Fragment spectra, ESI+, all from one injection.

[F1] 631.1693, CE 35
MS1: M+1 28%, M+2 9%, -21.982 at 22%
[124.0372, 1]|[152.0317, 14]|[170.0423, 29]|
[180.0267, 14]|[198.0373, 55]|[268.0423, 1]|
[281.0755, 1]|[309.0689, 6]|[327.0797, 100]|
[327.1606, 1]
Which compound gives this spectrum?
Fragments: 198.0373 C6H9NNaO5+, 180.0267 C6H7NNaO4+, 170.0423 C5H9NNaO4+, 152.0317 C5H7NNaO3+. The ion is C22H32N4NaO16+. Eluted at 9.9 min.

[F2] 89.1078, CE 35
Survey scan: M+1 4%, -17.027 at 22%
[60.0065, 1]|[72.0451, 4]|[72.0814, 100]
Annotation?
The ion is C4H13N2+. Class: Organonitrogen compounds. Eluted at 19.9 min.
Structure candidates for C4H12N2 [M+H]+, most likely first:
- Putrescine, NCCCCN (0.11)
- 1,1-Dimethylethylenediamine, CN(C)CCN (0.04)
- other (0.85)

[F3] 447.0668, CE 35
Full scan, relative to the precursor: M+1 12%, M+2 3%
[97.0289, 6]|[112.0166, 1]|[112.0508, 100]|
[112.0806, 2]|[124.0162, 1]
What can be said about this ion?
The ion is C11H21N4O11P2+. Class: Pyrimidine nucleotides. Eluted at 9.3 min.

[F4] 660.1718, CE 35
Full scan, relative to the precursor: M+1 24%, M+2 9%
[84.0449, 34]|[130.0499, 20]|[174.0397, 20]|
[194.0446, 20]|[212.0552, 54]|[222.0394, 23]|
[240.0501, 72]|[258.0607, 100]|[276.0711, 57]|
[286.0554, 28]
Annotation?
Ion C22H34N3O20+, likely [2M+NH4]+ of C11H15NO10; structure open. Class: Carboxylic acids and derivatives. Another ion of the same compound would help confirm this. Eluted at 12.4 min.

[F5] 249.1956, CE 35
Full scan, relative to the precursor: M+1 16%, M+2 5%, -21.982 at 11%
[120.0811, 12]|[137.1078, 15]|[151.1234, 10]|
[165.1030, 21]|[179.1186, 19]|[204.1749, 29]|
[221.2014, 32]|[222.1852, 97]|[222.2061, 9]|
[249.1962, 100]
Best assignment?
The ion is C15H25N2O+. Eluted at 23.1 min.

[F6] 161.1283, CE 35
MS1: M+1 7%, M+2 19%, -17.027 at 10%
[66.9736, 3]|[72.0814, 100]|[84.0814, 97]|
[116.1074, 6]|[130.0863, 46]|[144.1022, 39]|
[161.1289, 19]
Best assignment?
Main product ions: 144.1022 C7H14NO2+, 130.0863 C6H12NO2+, 116.1074 C6H14NO+, 84.0814 C5H10N+, 72.0814 C4H10N+. The ion is C7H17N2O2+. Eluted at 11.1 min.

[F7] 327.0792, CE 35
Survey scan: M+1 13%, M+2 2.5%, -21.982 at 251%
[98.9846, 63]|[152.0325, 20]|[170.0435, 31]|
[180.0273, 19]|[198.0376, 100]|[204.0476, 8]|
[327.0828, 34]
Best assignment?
Peaks explained: 198.0376 C6H9NNaO5+, 180.0273 C6H7NNaO4+, 170.0435 C5H9NNaO4+, 152.0325 C5H7NNaO3+. Ion C11H16N2NaO8+, likely [M+Na]+ of C11H16N2O8; structure open. Eluted at 10.3 min.
Structure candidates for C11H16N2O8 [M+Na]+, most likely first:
- spaglumic acid, CC(=O)NC(CC(=O)O)C(=O)NC(CCC(=O)O)C(=O)O (0.10)
- CC(=O)NC(CC(=O)NC(CCC(=O)O)C(=O)O)C(=O)O (0.06)
- O=CNC(CCC(=O)O)C(=O)NC(CCC(=O)O)C(=O)O (in silico) (0.05)
- other (0.79)

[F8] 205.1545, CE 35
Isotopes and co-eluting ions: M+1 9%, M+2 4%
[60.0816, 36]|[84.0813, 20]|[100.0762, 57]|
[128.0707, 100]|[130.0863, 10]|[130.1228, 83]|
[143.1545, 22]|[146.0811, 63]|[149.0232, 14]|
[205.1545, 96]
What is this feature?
The ion is C9H21N2O3+. Class: Carboxylic acids and derivatives. Eluted at 9.5 min.
Structure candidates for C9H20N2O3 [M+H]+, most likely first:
- 3-Hydroxy-N6,N6,N6-trimethyl-lysine, C[N+](C)(C)CCCC(O)C(N)C(=O)[O-] (0.38)
- other (0.62)

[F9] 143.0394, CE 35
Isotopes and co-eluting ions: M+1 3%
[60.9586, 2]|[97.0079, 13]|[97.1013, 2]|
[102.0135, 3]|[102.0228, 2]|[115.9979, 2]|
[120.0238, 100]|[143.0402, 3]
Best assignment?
Not annotated. Eluted at 21.5 min.

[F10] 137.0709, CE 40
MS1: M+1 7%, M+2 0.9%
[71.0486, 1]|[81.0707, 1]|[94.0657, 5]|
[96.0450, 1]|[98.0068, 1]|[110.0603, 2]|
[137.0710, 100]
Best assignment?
The ion is C7H9N2O+. Class: Pyridines and derivatives. Eluted at 11.9 min.

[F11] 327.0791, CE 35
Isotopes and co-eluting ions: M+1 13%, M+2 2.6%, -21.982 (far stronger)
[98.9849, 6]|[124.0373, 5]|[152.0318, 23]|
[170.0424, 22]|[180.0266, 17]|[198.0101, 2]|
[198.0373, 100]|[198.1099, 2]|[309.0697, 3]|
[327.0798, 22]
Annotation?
Peaks explained: 198.0373 C6H9NNaO5+, 180.0266 C6H7NNaO4+, 170.0424 C5H9NNaO4+, 152.0318 C5H7NNaO3+, 124.0373 C4H7NNaO2+. The ion is C11H16N2NaO8+. Class: Carboxylic acids and derivatives. Eluted at 9.9 min.

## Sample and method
Source: Mus musculus
Mass spectrometer: Thermo Q Exactive Orbitrap
Time: embryonic day 18
Health: normal pregnancy (euglycemic)
Genotype: wild type dam
Treatment: 13C-glucose infusion of dam for 3 hours
Material: fetal brain
This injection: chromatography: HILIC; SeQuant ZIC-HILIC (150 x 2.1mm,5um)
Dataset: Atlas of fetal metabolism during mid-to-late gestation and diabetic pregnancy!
